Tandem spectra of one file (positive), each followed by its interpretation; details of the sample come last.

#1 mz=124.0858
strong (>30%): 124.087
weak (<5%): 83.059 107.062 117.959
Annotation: Composition C6H10N3+; not identified further. Estimated probability 0.92. Retention time: 6.4 min.

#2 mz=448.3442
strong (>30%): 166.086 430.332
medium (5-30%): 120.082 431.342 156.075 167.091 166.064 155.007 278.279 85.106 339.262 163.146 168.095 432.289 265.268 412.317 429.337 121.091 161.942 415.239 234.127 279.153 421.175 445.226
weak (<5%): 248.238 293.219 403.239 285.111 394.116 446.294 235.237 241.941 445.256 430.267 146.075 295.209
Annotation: Composition C27H46NO4+; not identified further. Class: Carboxylic acids and derivatives. Estimated probability 0.99. Retention time: 6.5 min.

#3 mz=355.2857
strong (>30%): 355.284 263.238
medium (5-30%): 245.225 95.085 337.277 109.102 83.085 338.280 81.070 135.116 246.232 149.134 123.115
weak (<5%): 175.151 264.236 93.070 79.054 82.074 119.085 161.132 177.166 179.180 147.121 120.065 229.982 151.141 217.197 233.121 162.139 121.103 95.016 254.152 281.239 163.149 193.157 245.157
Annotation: Level 3: C21H38O4 | [M+H]+ | MG 18:2 or isomer. The chain is known only by its carbons and double bonds. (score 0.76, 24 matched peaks). Retention time: 6.7 min.

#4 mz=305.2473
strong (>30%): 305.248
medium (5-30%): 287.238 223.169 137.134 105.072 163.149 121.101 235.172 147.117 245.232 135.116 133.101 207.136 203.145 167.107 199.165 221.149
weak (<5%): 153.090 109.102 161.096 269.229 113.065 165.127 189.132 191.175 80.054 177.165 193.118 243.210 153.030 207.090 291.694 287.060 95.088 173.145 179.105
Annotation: Composition C20H33O2+; not identified further. Estimated probability 1.00. Retention time: 7.1 min.

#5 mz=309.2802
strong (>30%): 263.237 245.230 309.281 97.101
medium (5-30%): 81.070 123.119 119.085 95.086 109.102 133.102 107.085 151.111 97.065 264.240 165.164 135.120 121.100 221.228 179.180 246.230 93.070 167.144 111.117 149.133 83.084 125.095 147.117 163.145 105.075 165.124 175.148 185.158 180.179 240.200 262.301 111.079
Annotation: Likely formula C20H36O2 ([M+H]+, ion C20H37O2+). Estimated probability 0.95. Retention time: 7.1 min.

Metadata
Species: Homo sapiens
Instrument: impact
Extract: ethanol-water (9:1)
Material: feces
Method: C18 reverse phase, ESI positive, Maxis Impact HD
Time: day 6
Clinical group: healthy
Data set: Malawi Legume Study
Keywords: Stool, metabolomics
Repository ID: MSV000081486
